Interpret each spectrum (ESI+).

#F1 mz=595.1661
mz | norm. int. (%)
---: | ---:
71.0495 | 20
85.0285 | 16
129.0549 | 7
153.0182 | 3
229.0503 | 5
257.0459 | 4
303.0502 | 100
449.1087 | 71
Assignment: Level 2: Quercetin-3,7-O-alpha-L-dirhamnopyranoside | C27H30O15 | [M+H]+ | CC1OC(Oc2cc(O)c3c(=O)c(OC4OC(C)C(O)C(O)C4O)c(-c4ccc(O)c(O)c4)oc3c2)C(O)C(O)C1O A positional isomer or stereoisomer could give the same spectrum. tR 12.2 min.
Peaks: 71.0495: C4H7O+ | 85.0285: C4H5O2+ | 129.0549: C6H9O3+ | 303.0502: C15H11O7+ | 449.1087: C21H21O11+

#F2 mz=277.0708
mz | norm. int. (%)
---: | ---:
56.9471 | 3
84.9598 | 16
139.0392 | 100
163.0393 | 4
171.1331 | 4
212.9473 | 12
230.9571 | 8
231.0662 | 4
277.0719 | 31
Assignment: Ion formula C14H13O6+; adduct and structure open. Class: Benzopyrans. tR 13.1 min.
Peaks: 139.0392: C7H7O3+ | 163.0393: C9H7O3+ | 231.0662: C13H11O4+ (loss of CH2O2) | 277.0719: C14H13O6+ precursor

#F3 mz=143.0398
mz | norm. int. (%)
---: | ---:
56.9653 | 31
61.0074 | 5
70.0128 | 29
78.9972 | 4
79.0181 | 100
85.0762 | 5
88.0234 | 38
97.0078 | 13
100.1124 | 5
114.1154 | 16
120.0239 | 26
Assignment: Unknown. tR 13.2 min.

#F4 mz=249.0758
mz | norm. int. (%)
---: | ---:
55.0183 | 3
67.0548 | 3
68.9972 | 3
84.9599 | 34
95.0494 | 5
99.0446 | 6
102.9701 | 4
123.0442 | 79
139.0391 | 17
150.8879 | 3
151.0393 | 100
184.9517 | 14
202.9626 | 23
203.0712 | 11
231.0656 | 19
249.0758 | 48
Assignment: C13H13O5+; most likely C13H12O5 as [M+H]+. No structure assigned. tR 14.9 min.
Peaks: 95.0494: C6H7O+ | 99.0446: C5H7O2+ | 123.0442: C7H7O2+ | 139.0391: C7H7O3+ | 151.0393: C8H7O3+ (loss of C5H6O2) | 203.0712: C12H11O3+ (loss of CH2O2) | 231.0656: C13H11O4+ (loss of H2O) | 249.0758: C13H13O5+ precursor
Candidates for C13H12O5 [M+H]+, with the chance of each: xanthocerin, CC1=CC(=O)OC2Cc3c(O)cc(O)cc3OC12, p=0.06 | 2-[(3,5-dihydroxyphenyl)methyl]benzene-1,3,5-triol, Oc1cc(O)cc(Cc2c(O)cc(O)cc2O)c1, p=0.05 | other, p=0.89

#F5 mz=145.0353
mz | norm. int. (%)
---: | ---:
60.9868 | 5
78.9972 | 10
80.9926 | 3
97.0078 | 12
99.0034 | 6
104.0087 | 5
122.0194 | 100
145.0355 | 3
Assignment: Unassigned. tR 15.6 min.

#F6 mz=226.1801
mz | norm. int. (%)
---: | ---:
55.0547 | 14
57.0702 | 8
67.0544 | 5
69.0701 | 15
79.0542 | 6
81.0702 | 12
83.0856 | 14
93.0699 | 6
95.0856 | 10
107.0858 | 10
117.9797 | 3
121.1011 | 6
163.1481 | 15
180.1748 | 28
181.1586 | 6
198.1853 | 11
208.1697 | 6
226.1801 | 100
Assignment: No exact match. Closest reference: FA 13:1;O2 ([M+H-H2O]+ 227.1642), shifted by -0.9840 (+HN -O). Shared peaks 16, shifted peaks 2. That gives C13H24NO2+. Suggests O replaced by NH (such as acid to amide). The link is tentative. tR 16.3 min.
Peaks: 55.0547: C4H7+ | 57.0702: C4H9+ | 67.0544: C5H7+ | 69.0701: C5H9+ | 79.0542: C6H7+ | 81.0702: C6H9+ | 83.0856: C6H11+ | 93.0699: C7H9+ | 95.0856: C7H11+ | 107.0858: C8H11+ | 121.1011: C9H13+ | 163.1481: C12H19+ (loss of CH5NO2) | 180.1748: C12H22N+ (loss of CH2O2) | 181.1586: C12H21O+ (loss of CH3NO) | 226.1801: C13H24NO2+ precursor

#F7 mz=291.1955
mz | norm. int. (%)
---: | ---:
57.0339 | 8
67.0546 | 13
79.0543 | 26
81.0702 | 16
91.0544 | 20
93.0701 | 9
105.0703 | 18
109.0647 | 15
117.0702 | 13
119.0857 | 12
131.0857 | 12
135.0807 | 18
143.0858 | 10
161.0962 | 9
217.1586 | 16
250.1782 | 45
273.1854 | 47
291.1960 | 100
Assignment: Ion formula C18H27O3+; adduct and structure open. tR 16.8 min.
Peaks: 57.0339: C3H5O+ | 67.0546: C5H7+ | 79.0543: C6H7+ | 81.0702: C6H9+ | 91.0544: C7H7+ | 93.0701: C7H9+ | 105.0703: C8H9+ | 109.0647: C7H9O+ | 117.0702: C9H9+ | 119.0857: C9H11+ | 131.0857: C10H11+ | 135.0807: C9H11O+ | 143.0858: C11H11+ | 161.0962: C11H13O+ | 217.1586: C15H21O+ (loss of C3H6O2) | 273.1854: C18H25O2+ (loss of H2O) | 291.1960: C18H27O3+ precursor

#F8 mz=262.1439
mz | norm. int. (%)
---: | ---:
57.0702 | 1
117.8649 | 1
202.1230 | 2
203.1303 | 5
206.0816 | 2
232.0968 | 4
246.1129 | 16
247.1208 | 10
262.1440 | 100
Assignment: C15H20NO3+; most likely C15H19NO3 as [M+H]+. No structure assigned. Class: Benzoxazoles. tR 17.2 min.
Peaks: 57.0702: C4H9+ | 202.1230: C13H16NO+ (loss of C2H4O2) | 203.1303: C13H17NO+• | 206.0816: C11H12NO3+ (loss of C4H8) | 232.0968: C13H14NO3+ (loss of C2H6) | 246.1129: C14H16NO3+ (loss of CH4) | 247.1208: C14H17NO3+• | 262.1440: C15H20NO3+ precursor

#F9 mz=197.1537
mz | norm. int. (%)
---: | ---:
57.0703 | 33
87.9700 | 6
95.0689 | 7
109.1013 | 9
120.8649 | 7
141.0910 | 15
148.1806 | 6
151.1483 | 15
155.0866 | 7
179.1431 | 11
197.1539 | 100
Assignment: Ion formula C12H21O2+; adduct and structure open. tR 18.1 min.
Peaks: 57.0703: C4H9+ | 109.1013: C8H13+ (loss of C4H8O2) | 141.0910: C8H13O2+ (loss of C4H8) | 151.1483: C11H19+ (loss of CH2O2) | 179.1431: C12H19O+ (loss of H2O) | 197.1539: C12H21O2+ precursor

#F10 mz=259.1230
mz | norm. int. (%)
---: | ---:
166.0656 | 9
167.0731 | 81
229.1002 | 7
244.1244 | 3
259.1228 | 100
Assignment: C18H15N2+; most likely C18H14N2 as [M+H]+. No structure assigned. Class: Indoles and derivatives. tR 18.2 min.
Peaks: 166.0656: C12H8N+ (loss of C6H7N) | 167.0731: C12H9N+• | 259.1228: C18H15N2+ precursor
Candidates for C18H14N2 [M+H]+, with the chance of each: N-phenylcarbazol-9-amine, c1ccc(Nn2c3ccccc3c3ccccc32)cc1, p=0.39 | other, p=0.61

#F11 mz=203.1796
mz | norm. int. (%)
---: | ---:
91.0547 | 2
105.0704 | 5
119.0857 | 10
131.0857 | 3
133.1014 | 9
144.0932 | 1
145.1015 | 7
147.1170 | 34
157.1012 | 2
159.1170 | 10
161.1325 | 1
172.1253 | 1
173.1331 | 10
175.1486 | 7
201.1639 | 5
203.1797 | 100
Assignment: Ion formula C15H23+; adduct and structure open. tR 18.3 min.
Peaks: 91.0547: C7H7+ | 105.0704: C8H9+ (loss of C7H14) | 119.0857: C9H11+ (loss of C6H12) | 131.0857: C10H11+ (loss of C5H12) | 133.1014: C10H13+ (loss of C5H10) | 145.1015: C11H13+ (loss of C4H10) | 147.1170: C11H15+ (loss of C4H8) | 159.1170: C12H15+ (loss of C3H8) | 173.1331: C13H17+ (loss of C2H6) | 175.1486: C13H19+ (loss of C2H4) | 203.1797: C15H23+ precursor

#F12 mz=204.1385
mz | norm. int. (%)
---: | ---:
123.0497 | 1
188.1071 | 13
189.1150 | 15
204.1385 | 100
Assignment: C13H18NO+; most likely C13H17NO as [M+H]+. No structure assigned. tR 18.4 min.
Peaks: 188.1071: C12H14NO+ (loss of CH4) | 189.1150: C12H15NO+• | 204.1385: C13H18NO+ precursor
Candidates for C13H17NO [M+H]+, with the chance of each: 5-methoxy-1,3,3-trimethyl-2-methylideneindole, C=C1N(C)c2ccc(OC)cc2C1(C)C, p=0.07 | 1-methyl-8-prop-2-enyl-3,4-dihydro-2H-quinolin-6-ol, C=CCc1cc(O)cc2c1N(C)CCC2, p=0.05 | other, p=0.88

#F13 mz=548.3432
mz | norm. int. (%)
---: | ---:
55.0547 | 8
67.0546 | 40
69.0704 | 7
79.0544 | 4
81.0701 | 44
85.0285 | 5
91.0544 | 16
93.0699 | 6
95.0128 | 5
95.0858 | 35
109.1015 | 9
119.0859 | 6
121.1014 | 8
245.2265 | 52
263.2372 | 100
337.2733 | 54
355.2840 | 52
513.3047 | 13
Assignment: C27H50NO10+; most likely C27H46O10 as [M+NH4]+. No structure assigned. tR 18.4 min.
Peaks: 55.0547: C4H7+ | 67.0546: C5H7+ | 69.0704: C5H9+ | 79.0544: C6H7+ | 81.0701: C6H9+ | 85.0285: C4H5O2+ | 91.0544: C7H7+ | 93.0699: C7H9+ | 95.0128: C5H3O2+ | 95.0858: C7H11+ | 109.1015: C8H13+ | 119.0859: C9H11+ | 121.1014: C9H13+ | 245.2265: C18H29+ | 263.2372: C18H31O+ | 337.2733: C21H37O3+ | 355.2840: C21H39O4+
Candidates for C27H46O10 [M+NH4]+, with the chance of each: CCCCCC=CCC=CCCCCCCCC(=O)OCC(O)COC1OC(C(=O)O)C(O)C(O)C1O, p=0.26 | other, p=0.74

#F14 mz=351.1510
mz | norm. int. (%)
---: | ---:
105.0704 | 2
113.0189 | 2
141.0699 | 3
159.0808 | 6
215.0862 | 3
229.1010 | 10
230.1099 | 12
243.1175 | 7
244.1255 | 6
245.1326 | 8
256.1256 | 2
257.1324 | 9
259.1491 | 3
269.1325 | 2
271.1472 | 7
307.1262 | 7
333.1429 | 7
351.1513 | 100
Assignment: The ion is best explained as C22H24O2P+. tR 18.5 min.

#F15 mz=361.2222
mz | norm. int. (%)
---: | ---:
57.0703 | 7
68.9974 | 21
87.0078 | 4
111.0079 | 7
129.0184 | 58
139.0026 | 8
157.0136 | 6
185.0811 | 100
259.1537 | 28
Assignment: [M+H]+, C18H32O7, CCCCOC(=O)CC(O)(CC(=O)OCCCC)C(=O)OCCCC, Tributyl citrate [level 2]. tR 18.6 min.
Peaks: 111.0079: C5H3O3+ | 129.0184: C5H5O4+ | 157.0136: C6H5O5+ | 185.0811: C9H13O4+ | 259.1537: C13H23O5+

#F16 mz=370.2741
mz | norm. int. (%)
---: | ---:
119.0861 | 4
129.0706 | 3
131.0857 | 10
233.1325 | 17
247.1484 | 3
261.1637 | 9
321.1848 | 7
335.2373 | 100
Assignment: Ion formula C24H36NO2+; adduct and structure open. tR 18.7 min.
Peaks: 131.0857: C10H11+ | 335.2373: C24H31O+ (loss of H2O + NH3)

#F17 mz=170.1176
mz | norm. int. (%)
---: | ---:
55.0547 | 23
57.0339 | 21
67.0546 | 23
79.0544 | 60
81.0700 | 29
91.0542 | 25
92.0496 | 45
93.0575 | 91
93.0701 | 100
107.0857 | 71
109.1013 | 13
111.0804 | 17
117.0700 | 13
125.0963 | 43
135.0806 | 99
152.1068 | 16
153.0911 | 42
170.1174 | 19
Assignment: Ion formula C9H16NO2+; adduct and structure open. tR 18.8 min.
Peaks: 55.0547: C4H7+ | 57.0339: C3H5O+ | 67.0546: C5H7+ | 79.0544: C6H7+ (loss of C3H9NO2) | 81.0700: C6H9+ (loss of C3H7NO2) | 91.0542: C7H7+ (loss of C2H9NO2) | 92.0496: C6H6N+ (loss of C3H10O2) | 93.0575: C6H7N+• | 93.0701: C7H9+ (loss of C2H7NO2) | 107.0857: C8H11+ (loss of CH5NO2) | 109.1013: C8H13+ (loss of CH3NO2) | 111.0804: C7H11O+ (loss of C2H5NO) | 117.0700: C9H9+ (loss of 2 H2O + NH3) | 125.0963: C8H13O+ (loss of CH3NO) | 135.0806: C9H11O+ (loss of H2O + NH3) | 152.1068: C9H14NO+ (loss of H2O) | 153.0911: C9H13O2+ (loss of NH3) | 170.1174: C9H16NO2+ precursor

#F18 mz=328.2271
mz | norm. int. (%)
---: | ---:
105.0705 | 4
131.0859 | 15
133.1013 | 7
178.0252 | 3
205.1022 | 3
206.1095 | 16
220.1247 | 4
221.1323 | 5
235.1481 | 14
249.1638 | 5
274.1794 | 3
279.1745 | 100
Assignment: C21H30NO2+; most likely C21H26O2 as [M+NH4]+. No structure assigned. tR 18.8 min.
Peaks: 105.0705: C8H9+ | 131.0859: C10H11+ | 133.1013: C10H13+ | 235.1481: C18H19+ (loss of C3H11NO2) | 249.1638: C19H21+ (loss of C2H9NO2) | 279.1745: C20H23O+ (loss of CH7NO)

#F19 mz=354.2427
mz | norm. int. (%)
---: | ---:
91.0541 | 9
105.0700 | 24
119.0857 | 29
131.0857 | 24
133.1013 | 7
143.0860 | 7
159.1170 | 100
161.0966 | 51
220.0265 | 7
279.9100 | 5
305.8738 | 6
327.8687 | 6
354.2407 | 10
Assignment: C23H32NO2+; most likely C23H28O2 as [M+NH4]+. No structure assigned. tR 19.0 min.
Peaks: 91.0541: C7H7+ | 105.0700: C8H9+ | 119.0857: C9H11+ | 131.0857: C10H11+ | 133.1013: C10H13+ | 143.0860: C11H11+ | 159.1170: C12H15+ | 161.0966: C11H13O+ | 354.2407: C23H32NO2+ precursor

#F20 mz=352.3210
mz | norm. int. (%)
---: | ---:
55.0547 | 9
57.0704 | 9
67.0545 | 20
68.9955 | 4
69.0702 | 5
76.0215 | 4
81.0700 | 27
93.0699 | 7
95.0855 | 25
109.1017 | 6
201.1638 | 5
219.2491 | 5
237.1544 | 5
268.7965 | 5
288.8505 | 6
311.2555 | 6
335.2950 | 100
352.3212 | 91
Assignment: Ion formula C22H42NO2+; adduct and structure open. tR 19.5 min.
Peaks: 55.0547: C4H7+ | 57.0704: C4H9+ | 67.0545: C5H7+ | 69.0702: C5H9+ | 81.0700: C6H9+ | 93.0699: C7H9+ | 95.0855: C7H11+ | 109.1017: C8H13+ | 335.2950: C22H39O2+ (loss of NH3) | 352.3212: C22H42NO2+ precursor

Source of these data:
Sample origin: Camellia sinensis
Mass spectrometer: Thermo Q-Exactive Focus
Preparation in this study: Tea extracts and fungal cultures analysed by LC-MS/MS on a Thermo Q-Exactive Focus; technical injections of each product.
Material: dark tea leaves
Factory: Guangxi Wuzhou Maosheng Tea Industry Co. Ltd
Time: 8 years storage
Treatment: Liubao tea
Project: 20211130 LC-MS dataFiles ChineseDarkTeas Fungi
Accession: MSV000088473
